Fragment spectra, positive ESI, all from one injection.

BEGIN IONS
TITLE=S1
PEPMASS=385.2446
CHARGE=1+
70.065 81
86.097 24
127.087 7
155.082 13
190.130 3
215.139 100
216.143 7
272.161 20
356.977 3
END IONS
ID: C18H33N4O5+; most likely C18H32N4O5 as [M+H]+. No structure assigned. Confidence 0.99. tR 2.4 min.
Assigned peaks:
272.161 C12H22N3O4+
215.139 C10H19N2O3+
155.082 C7H11N2O2+
127.087 C6H11N2O+
86.097 C5H12N+
70.065 C4H8N+
Ranked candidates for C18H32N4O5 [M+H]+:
CC(C)CC(N)C(=O)NCC(=O)N1CCCC1C(=O)NC(C(=O)O)C(C)C (in silico) (0.11)
CCC(C)C(N)C(=O)NCC(=O)N1CCCC1C(=O)NC(C(=O)O)C(C)C (in silico) (0.09)
other (0.80)

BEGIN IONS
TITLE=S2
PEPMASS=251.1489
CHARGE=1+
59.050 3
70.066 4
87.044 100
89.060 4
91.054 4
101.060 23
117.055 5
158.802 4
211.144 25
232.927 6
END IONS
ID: C11H23O6+; most likely C11H22O6 as [M+H]+. No structure assigned. Confidence 0.95. tR 2.5 min.
Assigned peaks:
117.055 C5H9O3+
101.060 C5H9O2+
89.060 C4H9O2+
87.044 C4H7O2+

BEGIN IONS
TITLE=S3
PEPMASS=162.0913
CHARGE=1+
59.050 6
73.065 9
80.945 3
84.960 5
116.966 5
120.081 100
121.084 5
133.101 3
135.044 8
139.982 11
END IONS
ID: Ion formula C10H12NO+; adduct and structure open. Possibly formed in the source. Confidence 1.00. tR 2.7 min.
Assigned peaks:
120.081 C8H10N+ (loss of C2H2O)
73.065 C4H9O+ (loss of C6H3N)
59.050 C3H7O+

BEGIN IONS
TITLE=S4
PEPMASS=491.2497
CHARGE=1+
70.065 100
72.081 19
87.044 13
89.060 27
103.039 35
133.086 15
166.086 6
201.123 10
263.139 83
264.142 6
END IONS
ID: Ion formula C24H35N4O7+; adduct and structure open. Confidence 0.98. tR 2.8 min.
Assigned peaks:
263.139 C14H19N2O3+
201.123 C9H17N2O3+
166.086 C9H12NO2+
103.039 C4H7O3+
87.044 C4H7O2+
72.081 C4H10N+
70.065 C4H8N+

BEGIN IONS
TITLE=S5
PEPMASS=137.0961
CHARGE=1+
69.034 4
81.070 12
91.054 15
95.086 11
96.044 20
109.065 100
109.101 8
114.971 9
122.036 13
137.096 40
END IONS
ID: Ion formula C9H13O+; adduct and structure open. Confidence 1.00. tR 2.8 min.
Assigned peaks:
137.096 C9H13O+ precursor
109.101 C8H13+ (loss of CO)
109.065 C7H9O+ (loss of C2H4)
95.086 C7H11+ (loss of C2H2O)
91.054 C7H7+ (loss of C2H6O)
81.070 C6H9+ (loss of C3H4O)
69.034 C4H5O+ (loss of C5H8)

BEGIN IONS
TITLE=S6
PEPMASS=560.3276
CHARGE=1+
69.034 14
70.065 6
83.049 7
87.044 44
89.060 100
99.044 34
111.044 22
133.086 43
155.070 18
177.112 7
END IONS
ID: C24H50NO13+; most likely C24H46O13 as [M+NH4]+. No structure assigned. Confidence 0.96. tR 2.8 min.
Assigned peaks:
177.112 C8H17O4+
155.070 C8H11O3+
133.086 C6H13O3+
111.044 C6H7O2+
99.044 C5H7O2+
89.060 C4H9O2+
87.044 C4H7O2+
83.049 C5H7O+
69.034 C4H5O+

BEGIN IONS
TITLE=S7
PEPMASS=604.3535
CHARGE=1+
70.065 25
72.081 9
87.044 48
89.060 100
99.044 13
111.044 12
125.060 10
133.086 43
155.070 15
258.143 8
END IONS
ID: Ion formula C26H54NO14+; adduct and structure open. Confidence 0.97. tR 3.0 min.
Assigned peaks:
155.070 C8H11O3+
133.086 C6H13O3+
125.060 C7H9O2+
111.044 C6H7O2+
99.044 C5H7O2+
89.060 C4H9O2+
87.044 C4H7O2+

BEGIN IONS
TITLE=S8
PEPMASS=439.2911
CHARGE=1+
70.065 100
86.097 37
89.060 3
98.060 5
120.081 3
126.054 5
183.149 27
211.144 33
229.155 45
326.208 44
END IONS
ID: C22H39N4O5+; most likely C22H38N4O5 as [M+H]+. No structure assigned. Confidence 1.00. tR 3.0 min.
Assigned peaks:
326.208 C16H28N3O4+
229.155 C11H21N2O3+
211.144 C11H19N2O2+
183.149 C10H19N2O+
126.054 C6H8NO2+
98.060 C5H8NO+
86.097 C5H12N+
70.065 C4H8N+
Ranked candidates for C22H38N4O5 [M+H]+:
CC(C)CC(N)C(=O)N1CCCC1C(=O)N1CCCC1C(=O)NC(CC(C)C)C(=O)O (0.04)
CCC(C)C(NC(=O)C1CCCN1C(=O)C1CCCN1C(=O)C(N)CC(C)C)C(=O)O (in silico) (0.04)
CCC(C)C(N)C(=O)N1CCCC1C(=O)N1CCCC1C(=O)NC(C(=O)O)C(C)CC (in silico) (0.03)
CCC(C)C(N)C(=O)N1CCCC1C(=O)N1CCCC1C(=O)NC(CC(C)C)C(=O)O (in silico) (0.03)
other (0.86)

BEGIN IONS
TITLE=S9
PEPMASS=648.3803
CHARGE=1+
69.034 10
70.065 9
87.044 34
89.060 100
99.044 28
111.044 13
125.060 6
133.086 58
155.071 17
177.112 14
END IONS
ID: C28H58NO15+; most likely C28H54O15 as [M+NH4]+. No structure assigned. Confidence 0.94. tR 3.0 min.
Assigned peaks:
177.112 C8H17O4+
155.071 C8H11O3+
133.086 C6H13O3+
125.060 C7H9O2+
111.044 C6H7O2+
99.044 C5H7O2+
89.060 C4H9O2+
87.044 C4H7O2+
69.034 C4H5O+
Ranked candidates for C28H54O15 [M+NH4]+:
OCCOCCOCCOCCOCCOCCOC1COC2C(OCCOCCOCCOCCOCCO)COC12 (in silico) (0.14)
other (0.86)

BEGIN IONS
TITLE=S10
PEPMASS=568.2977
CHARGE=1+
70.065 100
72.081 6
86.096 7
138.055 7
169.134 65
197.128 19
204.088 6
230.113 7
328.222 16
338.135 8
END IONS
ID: C26H42N5O9+; most likely C26H41N5O9 as [M+H]+. No structure assigned. Class: Polypeptides. Confidence 0.96. tR 3.1 min.
Assigned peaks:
338.135 C15H20N3O6+
328.222 C16H30N3O4+
230.113 C9H16N3O4+
197.128 C10H17N2O2+
169.134 C9H17N2O+
138.055 C7H8NO2+
86.096 C5H12N+
72.081 C4H10N+
70.065 C4H8N+
Ranked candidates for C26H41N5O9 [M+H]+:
CC(C)CC(NC(=O)C(NC(=O)C1CCCN1C(=O)C(CCC(=O)O)NC(=O)C1CCC(=O)N1)C(C)C)C(=O)O (in silico) (0.12)
other (0.88)

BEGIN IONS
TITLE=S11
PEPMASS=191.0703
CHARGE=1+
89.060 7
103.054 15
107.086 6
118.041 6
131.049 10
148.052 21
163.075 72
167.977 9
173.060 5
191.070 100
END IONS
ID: Ion formula C11H11O3+; adduct and structure open. Confidence 1.00. tR 3.2 min.
Assigned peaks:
191.070 C11H11O3+ precursor
173.060 C11H9O2+ (loss of H2O)
163.075 C10H11O2+ (loss of CO)
148.052 C9H8O2+•
131.049 C9H7O+ (loss of C2H4O2)
107.086 C8H11+ (loss of C3O3)
103.054 C8H7+ (loss of C3H4O3)

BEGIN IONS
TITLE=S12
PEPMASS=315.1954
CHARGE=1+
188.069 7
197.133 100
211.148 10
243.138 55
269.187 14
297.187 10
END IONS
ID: Ion formula C20H27O3+; adduct and structure open. Confidence 1.00. tR 3.8 min.
Assigned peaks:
243.138 C16H19O2+ (loss of C4H8O)
211.148 C16H19+
197.133 C15H17+

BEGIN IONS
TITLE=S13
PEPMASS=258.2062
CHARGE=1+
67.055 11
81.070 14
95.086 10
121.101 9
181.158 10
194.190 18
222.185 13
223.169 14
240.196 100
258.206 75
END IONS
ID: C14H28NO3+; most likely C14H27NO3 as [M+H]+. No structure assigned. Confidence 0.81. tR 3.8 min.
Assigned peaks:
258.206 C14H28NO3+ precursor
240.196 C14H26NO2+ (loss of H2O)
223.169 C14H23O2+ (loss of H2O + NH3)
222.185 C14H24NO+ (loss of 2 H2O)
194.190 C13H24N+ (loss of CH2O2 + H2O)
181.158 C12H21O+ (loss of C2H7NO2)
121.101 C9H13+
95.086 C7H11+
81.070 C6H9+
67.055 C5H7+

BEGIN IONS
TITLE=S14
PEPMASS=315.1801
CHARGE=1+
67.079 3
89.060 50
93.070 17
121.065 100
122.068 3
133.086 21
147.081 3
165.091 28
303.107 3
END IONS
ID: Ion formula C16H27O6+; adduct and structure open. Confidence 1.00. tR 3.8 min.
Assigned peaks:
165.091 C10H13O2+
133.086 C6H13O3+
121.065 C8H9O+
93.070 C7H9+
89.060 C4H9O2+

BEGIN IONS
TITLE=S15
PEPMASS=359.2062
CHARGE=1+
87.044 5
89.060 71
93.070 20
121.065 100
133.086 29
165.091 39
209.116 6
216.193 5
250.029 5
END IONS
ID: Ion formula C18H31O7+; adduct and structure open. Class: Phenol ethers. Confidence 1.00. tR 3.9 min.
Assigned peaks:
165.091 C10H13O2+
133.086 C6H13O3+
121.065 C8H9O+
93.070 C7H9+
89.060 C4H9O2+
87.044 C4H7O2+

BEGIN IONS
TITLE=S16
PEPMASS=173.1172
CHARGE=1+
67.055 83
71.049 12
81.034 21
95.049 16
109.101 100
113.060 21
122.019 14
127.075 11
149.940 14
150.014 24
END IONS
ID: Ion formula C9H17O3+; adduct and structure open. Confidence 1.00. tR 4.4 min.
Assigned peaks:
127.075 C7H11O2+ (loss of C2H6O)
113.060 C6H9O2+ (loss of C3H8O)
109.101 C8H13+ (loss of CH2O2 + H2O)
95.049 C6H7O+ (loss of C3H10O2)
81.034 C5H5O+ (loss of C4H12O2)
71.049 C4H7O+
67.055 C5H7+

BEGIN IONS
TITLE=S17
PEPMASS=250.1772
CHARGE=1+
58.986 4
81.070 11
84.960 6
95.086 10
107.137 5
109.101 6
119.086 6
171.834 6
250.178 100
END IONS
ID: Ion formula C13H25NNaO2+; adduct and structure open. This ion alone may not settle the call. Confidence 0.96. tR 4.7 min.
Assigned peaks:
250.178 C13H25NNaO2+ precursor
119.086 C9H11+
109.101 C8H13+
95.086 C7H11+
81.070 C6H9+

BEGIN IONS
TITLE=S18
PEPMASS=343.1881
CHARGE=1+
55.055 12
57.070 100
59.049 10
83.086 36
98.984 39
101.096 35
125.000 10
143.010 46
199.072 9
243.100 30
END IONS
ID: C14H32O7P+; most likely C14H31O7P as [M+H]+. No structure assigned. Confidence 0.96. tR 4.7 min.
Assigned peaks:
243.100 C8H20O6P+
143.010 C2H8O5P+
125.000 C2H6O4P+
101.096 C6H13O+
98.984 H4O4P+
83.086 C6H11+
59.049 C3H7O+
57.070 C4H9+
55.055 C4H7+
Ranked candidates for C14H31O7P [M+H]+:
bis(2-butoxyethyl) 2-hydroxyethyl phosphate, CCCCOCCOP(=O)(OCCO)OCCOCCCC (0.30)
CCCCOCCOCCOP(=O)(O)OCCOCCCC (in silico) (0.11)
other (0.59)

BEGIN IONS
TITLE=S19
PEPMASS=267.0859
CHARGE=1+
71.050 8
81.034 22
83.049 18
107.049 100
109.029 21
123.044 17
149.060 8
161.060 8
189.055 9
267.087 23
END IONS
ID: Ion formula C13H15O6+; adduct and structure open. Confidence 0.97. tR 5.3 min.
Assigned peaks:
267.087 C13H15O6+ precursor
189.055 C11H9O3+ (loss of C2H6O3)
161.060 C10H9O2+
149.060 C9H9O2+
123.044 C7H7O2+
109.029 C6H5O2+
107.049 C7H7O+
83.049 C5H7O+
81.034 C5H5O+
71.050 C4H7O+

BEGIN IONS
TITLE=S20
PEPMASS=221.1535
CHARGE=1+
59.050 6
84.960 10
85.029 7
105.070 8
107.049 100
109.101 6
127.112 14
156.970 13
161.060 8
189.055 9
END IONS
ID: C14H21O2+; most likely C14H20O2 as [M+H]+. No structure assigned. Confidence 0.92. tR 5.3 min.
Assigned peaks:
127.112 C8H15O+ (loss of C6H6O)
109.101 C8H13+
107.049 C7H7O+
105.070 C8H9+
85.029 C4H5O2+
59.050 C3H7O+

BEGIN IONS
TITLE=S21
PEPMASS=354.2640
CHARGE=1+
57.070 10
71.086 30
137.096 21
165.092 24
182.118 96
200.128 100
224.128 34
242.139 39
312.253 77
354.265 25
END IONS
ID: Ion formula C20H36NO4+; adduct and structure open. Confidence 1.00. tR 6.4 min.
Assigned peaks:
354.265 C20H36NO4+ precursor
312.253 C18H34NO3+ (loss of C2H2O)
242.139 C12H20NO4+
224.128 C12H18NO3+
200.128 C10H18NO3+
182.118 C10H16NO2+
165.092 C10H13O2+
137.096 C9H13O+
71.086 C5H11+
57.070 C4H9+

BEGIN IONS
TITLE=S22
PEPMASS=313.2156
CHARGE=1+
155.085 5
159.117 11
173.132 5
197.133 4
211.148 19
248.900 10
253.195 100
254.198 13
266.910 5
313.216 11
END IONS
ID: Ion formula C21H29O2+; adduct and structure open. Confidence 1.00. tR 6.7 min.
Assigned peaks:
313.216 C21H29O2+ precursor
253.195 C19H25+ (loss of C2H4O2)
211.148 C16H19+
173.132 C13H17+
159.117 C12H15+
155.085 C12H11+

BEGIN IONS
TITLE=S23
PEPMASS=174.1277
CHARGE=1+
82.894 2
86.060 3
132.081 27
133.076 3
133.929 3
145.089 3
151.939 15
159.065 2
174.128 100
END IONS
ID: Ion formula C12H16N+; adduct and structure open. Confidence 0.91. tR 9.5 min.
Assigned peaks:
174.128 C12H16N+ precursor
145.089 C10H11N+•
132.081 C9H10N+ (loss of C3H6)

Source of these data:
Species: Homo sapiens
Mass spectrometer: Q Exactive
Study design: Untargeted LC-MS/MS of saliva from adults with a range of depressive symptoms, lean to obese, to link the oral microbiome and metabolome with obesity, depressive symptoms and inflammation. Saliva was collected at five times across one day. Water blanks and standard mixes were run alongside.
Run details: extract: 80% methanol; material: saliva; time: 10:00 h
Data set: SEED - Saliva Dataset
